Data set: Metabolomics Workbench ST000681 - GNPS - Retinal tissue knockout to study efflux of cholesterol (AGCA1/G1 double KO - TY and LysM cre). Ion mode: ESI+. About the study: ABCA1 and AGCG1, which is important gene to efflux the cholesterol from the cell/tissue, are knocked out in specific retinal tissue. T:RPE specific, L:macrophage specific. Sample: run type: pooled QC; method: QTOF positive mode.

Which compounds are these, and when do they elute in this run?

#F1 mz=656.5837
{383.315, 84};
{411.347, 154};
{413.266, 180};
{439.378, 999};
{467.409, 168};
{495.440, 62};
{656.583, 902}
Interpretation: Level 3: TG 36:0 | C39H74O6 | [M+NH4]+. Retention 8.64 min.
Fragment ions: 383.315: C23H43O4+; 411.347: C25H47O4+; 439.378: C27H51O4+; 467.409: C29H55O4+; 495.440: C31H59O4+; 656.583: precursor

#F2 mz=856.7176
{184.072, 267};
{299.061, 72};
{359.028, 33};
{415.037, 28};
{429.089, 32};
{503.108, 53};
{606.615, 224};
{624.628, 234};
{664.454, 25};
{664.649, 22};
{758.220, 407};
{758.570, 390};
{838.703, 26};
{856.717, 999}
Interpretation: [M+H]+ of PC O-42:2, C50H98NO7P (rule-based lipid annotation). Retention 8.58 min.
Fragment ions: 184.072: C5H15NO4P+; 606.615: C40H80NO2+; 624.628: C40H82NO3+; 838.703: C50H97NO6P+ (loss of H2O); 856.717: precursor

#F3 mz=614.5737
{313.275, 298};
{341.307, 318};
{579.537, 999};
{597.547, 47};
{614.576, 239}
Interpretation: Composition C37H76NO5+; not identified further. Likely class: Glycerolipids. Retention 8.34 min.
Fragment ions: 579.537: C37H71O4+ (loss of H2O + NH3); 597.547: C37H73O5+ (loss of NH3); 614.576: precursor

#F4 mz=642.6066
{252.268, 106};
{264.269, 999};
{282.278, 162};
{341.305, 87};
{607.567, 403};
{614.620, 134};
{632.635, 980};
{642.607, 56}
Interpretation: Composition C39H80NO5+; not identified further. Likely class: Glycerolipids. Retention 8.85 min.
Fragment ions: 252.268: C17H34N+; 264.269: C18H34N+; 282.278: C18H36NO+; 341.305: C21H41O3+; 607.567: C39H75O4+ (loss of H2O + NH3); 642.607: precursor

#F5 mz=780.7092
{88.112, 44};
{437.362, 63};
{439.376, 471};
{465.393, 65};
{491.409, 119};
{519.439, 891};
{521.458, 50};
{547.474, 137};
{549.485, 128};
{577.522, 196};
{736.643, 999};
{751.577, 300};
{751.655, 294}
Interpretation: Level 4: C48H94NO6+. Retention 9.16 min.
Fragment ions: 88.112: C5H14N+; 437.362: C27H49O4+; 439.376: C27H51O4+; 465.393: C29H53O4+; 521.458: C33H61O4+; 549.485: C35H65O4+; 736.643: C45H86NO6+ (loss of C3H8)

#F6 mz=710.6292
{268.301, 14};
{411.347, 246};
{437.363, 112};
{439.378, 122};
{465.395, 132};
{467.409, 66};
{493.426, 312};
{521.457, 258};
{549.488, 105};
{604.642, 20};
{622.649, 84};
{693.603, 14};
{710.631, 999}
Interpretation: Composition C43H84NO6+; not identified further. Retention 9.10 min.
Fragment ions: 268.301: C18H38N+; 411.347: C25H47O4+; 437.363: C27H49O4+; 439.378: C27H51O4+; 465.395: C29H53O4+; 467.409: C29H55O4+; 493.426: C31H57O4+; 521.457: C33H61O4+; 549.488: C35H65O4+; 604.642: C41H82NO+; 622.649: C41H84NO2+ (loss of C2O4); 693.603: C43H81O6+ (loss of NH3); 710.631: precursor

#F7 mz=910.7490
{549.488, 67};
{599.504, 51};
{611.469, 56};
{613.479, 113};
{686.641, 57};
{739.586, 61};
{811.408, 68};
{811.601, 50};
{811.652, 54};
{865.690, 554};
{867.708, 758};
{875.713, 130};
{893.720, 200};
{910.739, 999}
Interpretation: Composition C55H101NNaO7+; not identified further. Another ion of the same compound would help confirm this. Retention 9.00 min.
Fragment ions: 599.504: C39H67O4+; 739.586: C45H80NaO6+; 865.690: C53H94NaO7+ (loss of C2H7N); 867.708: C53H96NaO7+ (loss of C2H5N); 893.720: C55H98NaO7+ (loss of NH3); 910.739: precursor

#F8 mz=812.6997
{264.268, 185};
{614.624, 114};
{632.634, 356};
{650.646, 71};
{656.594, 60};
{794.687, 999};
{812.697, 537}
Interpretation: Composition C48H94NO8+; not identified further. Likely class: Sphingolipids. Retention 8.35 min.
Fragment ions: 264.268: C18H34N+; 614.624: C42H80NO+; 632.634: C42H82NO2+; 650.646: C42H84NO3+; 794.687: C48H92NO7+ (loss of H2O); 812.697: precursor

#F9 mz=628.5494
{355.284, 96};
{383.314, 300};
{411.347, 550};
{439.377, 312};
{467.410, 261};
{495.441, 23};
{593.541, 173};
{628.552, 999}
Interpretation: Lipid: TG 34:0 (C37H70O6, [M+NH4]+). Retention 8.23 min.
Fragment ions: 355.284: C21H39O4+; 383.314: C23H43O4+; 411.347: C25H47O4+; 439.377: C27H51O4+; 467.410: C29H55O4+; 495.441: C31H59O4+

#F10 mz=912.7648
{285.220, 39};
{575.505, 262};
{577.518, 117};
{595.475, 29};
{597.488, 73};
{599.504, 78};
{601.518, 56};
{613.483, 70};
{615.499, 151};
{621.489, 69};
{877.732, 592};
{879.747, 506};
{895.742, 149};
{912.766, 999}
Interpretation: Composition C57H102NO7+; not identified further. Likely class: Glycerolipids. Retention 9.13 min.
Fragment ions: 285.220: C20H29O+; 577.518: C37H69O4+; 595.475: C39H63O4+; 597.488: C39H65O4+; 599.504: C39H67O4+; 601.518: C39H69O4+; 613.483: C39H65O5+; 615.499: C39H67O5+; 877.732: C57H97O6+ (loss of H2O + NH3); 895.742: C57H99O7+ (loss of NH3); 912.766: precursor

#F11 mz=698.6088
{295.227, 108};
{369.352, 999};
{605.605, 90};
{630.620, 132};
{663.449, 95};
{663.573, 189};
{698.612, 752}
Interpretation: Likely formula C45H76O4 ([M+NH4]+, ion C45H80NO4+). Likely class: Steroids and steroid derivatives. Retention 8.48 min.
Fragment ions: 295.227: C18H31O3+; 369.352: C27H45+; 663.573: C45H75O3+ (loss of H2O + NH3); 698.612: precursor

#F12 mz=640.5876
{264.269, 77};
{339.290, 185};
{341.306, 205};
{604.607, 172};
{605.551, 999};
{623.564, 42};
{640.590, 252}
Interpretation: Lipid: DG 18:0_18:1 (C39H74O5, [M+NH4]+). Retention 8.43 min.
Fragment ions: 264.269: C18H34N+; 339.290: C21H39O3+; 341.306: C21H41O3+; 605.551: C39H73O4+ (loss of H2O + NH3); 623.564: C39H75O5+ (loss of NH3); 640.590: precursor

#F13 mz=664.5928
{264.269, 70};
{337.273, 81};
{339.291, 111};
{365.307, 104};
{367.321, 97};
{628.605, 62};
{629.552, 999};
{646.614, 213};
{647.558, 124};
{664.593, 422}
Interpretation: Likely formula C41H74O5 ([M+NH4]+, ion C41H78NO5+). Likely class: Glycerolipids. Retention 8.16 min.
Fragment ions: 264.269: C18H34N+; 337.273: C21H37O3+; 339.291: C21H39O3+; 365.307: C26H39N+•; 367.321: C23H43O3+; 629.552: C41H73O4+ (loss of H2O + NH3); 647.558: C41H75O5+ (loss of NH3); 664.593: precursor

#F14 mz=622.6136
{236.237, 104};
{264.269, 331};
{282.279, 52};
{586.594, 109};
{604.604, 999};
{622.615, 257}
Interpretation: ceramide; Cer 40:1;O2; C40H79NO3; [M+H]+. Only the total of carbons and double bonds is known. Retention 8.43 min.
Fragment ions: 236.237: C16H30N+; 264.269: C18H34N+; 282.279: C18H36NO+; 586.594: C40H76NO+ (loss of 2 H2O); 604.604: C40H78NO2+ (loss of H2O); 622.615: precursor

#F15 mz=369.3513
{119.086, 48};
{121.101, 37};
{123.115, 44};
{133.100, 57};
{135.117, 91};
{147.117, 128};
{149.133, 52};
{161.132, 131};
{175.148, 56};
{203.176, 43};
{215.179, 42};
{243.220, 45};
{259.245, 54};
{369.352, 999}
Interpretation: Composition C27H45+; not identified further. Likely class: Steroids and steroid derivatives. Retention 8.97 min.
Fragment ions: 119.086: C9H11+; 121.101: C9H13+; 135.117: C10H15+; 147.117: C11H15+; 149.133: C11H17+; 161.132: C12H17+; 175.148: C13H19+; 215.179: C16H23+; 369.352: precursor

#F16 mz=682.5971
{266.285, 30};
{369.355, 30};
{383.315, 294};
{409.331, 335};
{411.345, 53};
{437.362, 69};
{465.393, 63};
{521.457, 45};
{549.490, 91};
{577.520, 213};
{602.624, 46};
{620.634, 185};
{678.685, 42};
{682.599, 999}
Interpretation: Composition C41H80NO6+; not identified further. Likely class: Glycerolipids. Retention 8.77 min.
Fragment ions: 266.285: C18H36N+; 383.315: C23H43O4+; 409.331: C25H45O4+; 411.345: C25H47O4+; 437.362: C27H49O4+; 465.393: C29H53O4+; 521.457: C33H61O4+; 577.520: C37H69O4+; 682.599: precursor

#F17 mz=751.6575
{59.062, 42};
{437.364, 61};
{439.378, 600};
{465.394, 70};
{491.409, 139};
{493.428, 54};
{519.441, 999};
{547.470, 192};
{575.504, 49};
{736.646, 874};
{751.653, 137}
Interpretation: Composition C45H87N2O6+; not identified further. Another ion of the same compound would help confirm this. Retention 9.16 min.
Fragment ions: 437.364: C27H49O4+; 439.378: C27H51O4+; 465.394: C29H53O4+; 491.409: C31H55O4+; 519.441: C33H59O4+; 575.504: C37H67O4+; 751.653: precursor
